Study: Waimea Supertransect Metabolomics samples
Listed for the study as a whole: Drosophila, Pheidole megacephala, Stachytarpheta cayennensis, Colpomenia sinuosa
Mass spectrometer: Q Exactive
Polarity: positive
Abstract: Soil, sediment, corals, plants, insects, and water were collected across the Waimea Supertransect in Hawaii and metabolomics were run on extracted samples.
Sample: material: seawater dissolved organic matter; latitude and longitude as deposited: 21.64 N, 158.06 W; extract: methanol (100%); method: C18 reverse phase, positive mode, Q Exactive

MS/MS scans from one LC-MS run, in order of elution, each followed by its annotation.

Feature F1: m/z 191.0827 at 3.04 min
191.0824(887) C10H11N2O2+ (precursor), 173.0712(999) C10H9N2O+ (H2O lost), 163.0875(21), 163.0760(39), 163.0393(37), 159.0459(41), 149.0970(24), 147.0553(127) C8H7N2O+ (C2H4O lost), 145.1015(62), 145.0655(37), 141.0544(28), 135.0807(25), 135.0443(25), 131.0860(39), 131.0494(26), 121.0648(30), 119.0862(27), 117.0703(34), 107.0502(20), 105.0704(26), 91.0548(34).
Interpretation: Likely formula C10H10N2O2 ([M+H]+, ion C10H11N2O2+).
Ranked candidates for C10H10N2O2 [M+H]+: 2-[(1S)-1-hydroxyethyl]-1H-quinazolin-4-one, CC(O)c1nc(O)c2ccccc2n1 12%; O=c1[nH]c2cccc3c2n1CCC3O 6%; 2-hydroxy-2,3-dihydro-1H-pyrazolo[1,2-a]indazol-5-one, O=c1c2ccccc2n2n1CC(O)C2 4%; none of these 78%

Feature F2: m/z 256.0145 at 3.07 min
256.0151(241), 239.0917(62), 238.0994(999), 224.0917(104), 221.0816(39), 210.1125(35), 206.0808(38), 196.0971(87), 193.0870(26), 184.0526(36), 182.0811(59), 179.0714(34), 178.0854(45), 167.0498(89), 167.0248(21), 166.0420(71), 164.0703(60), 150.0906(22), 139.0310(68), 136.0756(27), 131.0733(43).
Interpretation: Not annotated.

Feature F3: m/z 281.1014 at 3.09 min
281.1035(626) C14H17O6+ (precursor), 263.1299(327), 263.0942(421), 263.0535(231), 249.0867(317), 249.0392(236), 245.1172(329), 245.0448(207), 235.0952(358), 231.0636(199), 231.0293(243), 221.0817(400) C12H13O4+ (C2H4O2 lost), 221.0448(461) C11H9O5+ (C3H8O lost), 217.1210(275), 217.0860(400) C13H13O3+ (CH2O2 + H2O lost), 217.0501(195) C12H9O4+ (C2H8O2 lost), 203.1059(249), 203.0699(651), 203.0344(284) C11H7O4+ (C3H10O2 lost), 189.0912(344) C12H13O2+ (C2H4O4 lost), 189.0543(273), 179.0696(202), 175.1115(261), 175.0755(509) C11H11O2+ (C3H6O4 lost), 168.1022(280), 161.0961(262) C11H13O+ (C3H4O5 lost), 161.0598(329) C10H9O2+ (C4H8O4 lost), 159.0802(227) C11H11O+ (C3H6O5 lost), 151.0756(999) C9H11O2+ (C5H6O4 lost), 147.0804(343) C10H11O+ (C4H6O5 lost), 133.1010(218) C10H13+ (C4H4O6 lost), 133.0651(209) C9H9O+ (C5H8O5 lost), 119.0859(224) C9H11+ (C5H6O6 lost), 114.0554(376), 105.0702(244) C8H9+ (C6H8O6 lost), 99.0445(302) C5H7O2+ (C9H10O4 lost).
Interpretation: Composition C14H17O6+; not identified further.

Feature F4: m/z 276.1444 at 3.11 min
259.1176(843) C12H19O6+ (NH3 lost), 241.1073(999) C12H17O5+ (H2O + NH3 lost), 241.0722(153), 227.0911(190), 223.0969(839) C12H15O4+ (2 H2O + NH3 lost), 213.1124(313) C11H17O4+ (CH5NO2 lost), 212.0918(653) C10H14NO4+ (C2H8O2 lost), 209.0813(584) C11H13O4+ (CH9NO2 lost), 205.0863(196) C12H13O3+ (H9NO3 lost), 199.0970(198) C10H15O4+ (C2H7NO2 lost), 195.1021(519) C11H15O3+ (CH7NO3 lost), 191.0701(226) C11H11O3+ (CH11NO3 lost), 181.0862(512) C10H13O3+ (C2H9NO3 lost), 181.0502(156) C9H9O4+ (C3H13NO2 lost), 177.0912(272) C11H13O2+ (CH9NO4 lost), 170.0815(299) C8H12NO3+ (C4H10O3 lost), 167.0705(227) C9H11O3+ (C3H11NO3 lost), 167.0336(159), 163.0753(337) C10H11O2+ (C2H11NO4 lost), 153.0914(223) C9H13O2+ (C3H9NO4 lost), 153.0551(235), 142.0864(170), 139.0392(564) C7H7O3+ (C5H15NO3 lost), 138.0551(280), 135.0804(177) C9H11O+ (C3H11NO5 lost), 129.0914(280) C7H13O2+ (C5H9NO4 lost), 129.0549(870) C6H9O3+ (C6H13NO3 lost), 125.0599(153) C7H9O2+ (C5H13NO4 lost), 115.0394(205) C5H7O3+ (C7H15NO3 lost), 113.0604(153) C6H9O2+ (C6H13NO4 lost), 111.0445(172) C6H7O2+ (C6H15NO4 lost), 110.0607(203), 107.0861(161) C8H11+ (C4H11NO6 lost), 101.0602(704) C5H9O2+ (C7H13NO4 lost), 95.0498(245) C6H7O+ (C6H15NO5 lost), 86.0607(532).
Interpretation: Ion formula probably C12H22NO6+.

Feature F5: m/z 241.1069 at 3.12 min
241.1075(290) C12H17O5+ (precursor), 223.0962(519), 223.0606(175), 209.0817(396) C11H13O4+ (CH4O lost), 209.0454(392), 209.0270(432), 205.0863(227) C12H13O3+ (2 H2O lost), 195.1018(409) C11H15O3+ (CH2O2 lost), 195.0655(186) C10H11O4+ (C2H6O lost), 191.0699(336), 181.0861(616) C10H13O3+ (C2H4O2 lost), 181.0501(488) C9H9O4+ (C3H8O lost), 181.0325(201), 177.0912(411) C11H13O2+ (CH2O2 + H2O lost), 167.0705(999) C9H11O3+ (C3H6O2 lost), 167.0168(331), 163.0756(774) C10H11O2+ (C2H6O3 lost), 163.0393(311) C9H7O3+ (C3H10O2 lost), 153.0549(517) C8H9O3+ (C4H8O2 lost), 149.0965(281) C10H13O+ (C2H4O4 lost), 149.0600(337) C9H9O2+ (C3H8O3 lost), 139.0757(295) C8H11O2+ (C4H6O3 lost), 137.0601(201) C8H9O2+ (C4H8O3 lost), 135.0807(491) C9H11O+ (C3H6O4 lost), 135.0443(222) C8H7O2+ (C4H10O3 lost), 125.0600(230) C7H9O2+ (C5H8O3 lost), 123.0808(199) C8H11O+ (C4H6O4 lost), 121.1016(182) C9H13+ (C3H4O5 lost), 121.0651(324) C8H9O+ (C4H8O4 lost), 119.0858(190) C9H11+ (C3H6O5 lost), 111.0445(159) C6H7O2+ (C6H10O3 lost), 109.0652(210) C7H9O+ (C5H8O4 lost), 107.0861(325) C8H11+ (C4H6O5 lost), 99.0446(272) C5H7O2+ (C7H10O3 lost), 93.0705(256) C7H9+ (C5H8O5 lost), 79.0550(165) C6H7+ (C6H10O5 lost).
Interpretation: Composition C12H17O5+; not identified further.

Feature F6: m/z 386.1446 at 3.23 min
369.1578(61), 369.1183(118) C17H21O9+ (NH3 lost), 351.2065(92), 351.1447(185), 351.1077(226) C17H19O8+ (H2O + NH3 lost), 337.0933(86) C16H17O8+ (CH7NO lost), 333.1339(164), 333.0974(128) C17H17O7+ (2 H2O + NH3 lost), 323.1133(115) C16H19O7+ (CH5NO2 lost), 319.0828(76) C16H15O7+ (CH9NO2 lost), 305.1391(115), 305.1027(143) C16H17O6+ (CH7NO3 lost), 291.1235(69) C16H19O5+ (CH5NO4 lost), 291.0872(96) C15H15O6+ (C2H9NO3 lost), 287.1285(97), 287.0918(84) C16H15O5+ (CH9NO4 lost), 277.1080(79) C15H17O5+ (C2H7NO4 lost), 273.1115(83), 273.0766(75) C15H13O5+ (C2H11NO4 lost), 263.0918(76) C14H15O5+ (C3H9NO4 lost), 259.0970(70) C15H15O4+ (C2H9NO5 lost), 245.1176(61) C15H17O3+ (C2H7NO6 lost), 245.0815(66) C14H13O4+ (C3H11NO5 lost), 231.1016(66) C14H15O3+ (C3H9NO6 lost), 231.0663(61), 227.1068(68) C15H15O2+ (C2H9NO7 lost), 217.0868(72) C13H13O3+ (C4H11NO6 lost), 161.0814(110) C7H13O4+, 157.0865(90) C8H13O3+, 133.0860(95) C6H13O3+, 127.0756(410) C7H11O2+, 117.0550(999) C5H9O3+, 103.0758(84) C5H11O2+, 103.0395(414) C4H7O3+, 89.0604(125) C4H9O2+, 87.0447(63) C4H7O2+.
Interpretation: Likely formula C17H20O9 ([M+NH4]+, ion C17H24NO9+).

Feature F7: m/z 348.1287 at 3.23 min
330.1202(152) C14H20NO8+ (H2O lost), 313.1292(155), 313.0922(129) C14H17O8+ (H2O + NH3 lost), 312.1082(999) C14H18NO7+ (2 H2O lost), 297.0845(426) C13H15NO7+•, 295.1182(160), 285.0974(105) C13H17O7+ (CH5NO2 lost), 284.1137(98) C13H18NO6+ (CH2O2 + H2O lost), 281.1026(124), 281.0664(144) C13H13O7+ (CH9NO2 lost), 280.0820(188) C13H14NO6+ (CH8O3 lost), 270.0971(223) C12H16NO6+ (C2H6O3 lost), 269.0895(365) C12H15NO6+•, 267.1224(103), 267.0871(107) C13H15O6+ (CH7NO3 lost), 266.0663(135) C12H12NO6+ (C2H10O3 lost), 265.0589(99), 253.1073(97) C13H17O5+ (CH5NO4 lost), 253.0707(165) C12H13O6+ (C2H9NO3 lost), 252.0868(304) C12H14NO5+ (C2H8O4 lost), 249.1133(94), 242.1023(373) C11H16NO5+ (C3H6O4 lost), 238.0710(287) C11H12NO5+ (C3H10O4 lost), 235.0609(120) C12H11O5+ (C2H11NO4 lost), 225.0759(102) C11H13O5+ (C3H9NO4 lost), 214.0713(99) C9H12NO5+ (C5H10O4 lost), 210.0761(158) C10H12NO4+ (C4H10O5 lost), 207.0657(108) C11H11O4+ (C3H11NO5 lost), 193.0494(100), 186.0763(652) C8H12NO4+ (C6H10O5 lost), 158.0815(109) C7H12NO3+ (C7H10O6 lost), 127.0393(131) C6H7O3+, 126.0553(195) C6H8NO2+, 116.0710(249) C5H10NO2+, 99.0446(97) C5H7O2+, 85.0290(95) C4H5O2+.
Interpretation: C14H22NO9+ fits the precursor and fragments; [M+H]+ of C14H21NO9. Structure not assigned.

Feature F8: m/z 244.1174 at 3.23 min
244.1178(60) C11H18NO5+ (precursor), 227.1263(22), 227.0915(68) C11H15O5+ (NH3 lost), 226.1084(26), 212.0919(714) C10H14NO4+ (CH4O lost), 209.1176(43), 209.0814(66) C11H13O4+ (H2O + NH3 lost), 195.0658(26), 191.1066(48), 184.0966(65), 181.0860(35), 180.0653(32), 170.0814(999) C8H12NO3+ (C3H6O2 lost), 167.0704(62) C9H11O3+ (C2H7NO2 lost), 166.0844(24), 163.1123(21), 158.0811(34), 152.0699(29), 149.0600(23), 142.0868(27), 139.0756(34), 138.0551(36), 128.0709(248) C6H10NO2+ (C5H8O3 lost), 125.0601(24), 124.0759(46) C7H10NO+ (C4H8O4 lost), 123.0809(22), 121.0652(25), 110.0608(24), 98.0606(35), 96.0449(66) C5H6NO+ (C6H12O4 lost), 95.0497(25), 93.0705(22).
Interpretation: Composition C11H18NO5+; not identified further.

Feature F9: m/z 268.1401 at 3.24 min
254.0664(23), 251.0912(22), 250.1790(20), 250.1409(24), 250.1077(89), 250.0697(21), 236.0916(127), 236.0554(53), 222.1122(30), 218.0814(30), 208.0967(86), 208.0601(50), 204.1007(21), 194.0800(29), 190.0854(47), 180.1016(24), 176.0696(29), 166.0497(46) C8H8NO3+ (C2H14O4 lost), 162.0896(21), 148.0755(26), 117.0550(999) C5H9O3+ (C5H13NO4 lost), 100.0763(41).
Interpretation: Likely formula C10H18O7 ([M+NH4]+, ion C10H22NO7+). Likely class: Carboxylic acids and derivatives.

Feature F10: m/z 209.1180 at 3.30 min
191.1067(999) C12H15O2+ (H2O lost), 191.0705(72), 181.0996(56), 181.0832(47), 181.0505(46), 177.0539(73), 173.0963(225) C12H13O+ (2 H2O lost), 167.0702(70) C9H11O3+ (C3H6 lost), 163.1118(142) C11H15O+ (CH2O2 lost), 163.0754(122) C10H11O2+ (C2H6O lost), 154.0502(52), 151.0757(51) C9H11O2+ (C3H6O lost), 149.0963(676) C10H13O+ (C2H4O2 lost), 149.0600(217) C9H9O2+ (C3H8O lost), 149.0239(53), 145.1013(108) C11H13+ (CH2O2 + H2O lost), 138.0551(69), 135.0806(131) C9H11O+ (C3H6O2 lost), 135.0446(47) C8H7O2+ (C4H10O lost), 131.0858(171) C10H11+ (C2H6O3 lost), 127.0755(107) C7H11O2+ (C5H6O lost), 123.0807(46) C8H11O+ (C4H6O2 lost), 121.1015(95) C9H13+ (C3H4O3 lost), 121.0651(173) C8H9O+ (C4H8O2 lost), 119.0859(55) C9H11+ (C3H6O3 lost), 111.0810(42) C7H11O+ (C5H6O2 lost), 111.0444(45) C6H7O2+ (C6H10O lost), 109.0653(133) C7H9O+ (C5H8O2 lost), 107.0860(141) C8H11+ (C4H6O3 lost), 107.0496(64) C7H7O+ (C5H10O2 lost), 105.0704(90) C8H9+ (C4H8O3 lost), 95.0498(50) C6H7O+ (C6H10O2 lost), 93.0705(112) C7H9+ (C5H8O3 lost), 91.0549(64) C7H7+ (C5H10O3 lost), 81.0706(134) C6H9+ (C6H8O3 lost), 79.0549(88) C6H7+ (C6H10O3 lost).
Interpretation: Composition C12H17O3+; not identified further.

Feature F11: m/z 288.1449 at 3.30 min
271.1181(579) C13H19O6+ (NH3 lost), 270.1340(293) C13H20NO5+ (H2O lost), 256.1182(497) C12H18NO5+ (CH4O lost), 253.1432(269), 253.1074(999) C13H17O5+ (H2O + NH3 lost), 253.0712(218), 252.1234(801) C13H18NO4+ (2 H2O lost), 239.0917(377) C12H15O5+ (CH7NO lost), 239.0557(255), 238.1075(254) C12H16NO4+ (CH6O2 lost), 235.1331(320), 235.0971(546) C13H15O4+ (2 H2O + NH3 lost), 228.1224(217), 225.1123(415) C12H17O4+ (CH5NO2 lost), 221.0809(440) C12H13O4+ (CH9NO2 lost), 221.0456(233), 214.1074(199) C10H16NO4+ (C3H6O2 lost), 211.0961(367), 211.0608(192) C10H11O5+ (C3H11NO lost), 207.1017(518) C12H15O3+ (CH7NO3 lost), 196.0964(232), 193.0862(603) C11H13O3+ (C2H9NO3 lost), 193.0498(317) C10H9O4+ (C3H13NO2 lost), 192.1013(312), 179.1067(431) C11H15O2+ (C2H7NO4 lost), 179.0706(352) C10H11O3+ (C3H11NO3 lost), 175.1120(206) C12H15O+ (CH7NO5 lost), 175.0755(372) C11H11O2+ (C2H11NO4 lost), 165.0912(356) C10H13O2+ (C3H9NO4 lost), 151.0755(341) C9H11O2+ (C4H11NO4 lost), 147.0806(198) C10H11O+ (C3H11NO5 lost), 144.1021(453), 119.0859(191) C9H11+ (C4H11NO6 lost), 109.0288(396) C6H5O2+ (C7H17NO4 lost), 99.0445(269) C5H7O2+ (C8H15NO4 lost), 84.0814(232).
Interpretation: Composition C13H22NO6+; not identified further.

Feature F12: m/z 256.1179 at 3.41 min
256.1178(335) C12H18NO5+ (precursor), 238.1072(33), 224.0918(297) C11H14NO4+ (CH4O lost), 224.0632(20), 221.1170(24), 206.0806(28), 203.1066(44), 196.0969(232) C10H14NO3+ (C2H4O2 lost), 192.0655(102) C10H10NO3+ (C2H8O2 lost), 182.0814(999) C9H12NO3+ (C3H6O2 lost), 179.0706(25), 178.0867(21), 175.1118(27), 165.0549(41) C9H9O3+ (C3H9NO2 lost), 164.0706(149) C9H10NO2+ (C3H8O3 lost), 157.1014(24), 155.0704(65) C8H11O3+ (C4H7NO2 lost), 154.0863(74) C8H12NO2+ (C4H6O3 lost), 150.0551(171) C8H8NO2+ (C4H10O3 lost), 140.0706(23), 136.0758(52) C8H10NO+ (C4H8O4 lost), 122.0604(91) C7H8NO+ (C5H10O4 lost), 108.0449(188) C6H6NO+ (C6H12O4 lost).
Interpretation: Composition C12H18NO5+; not identified further.
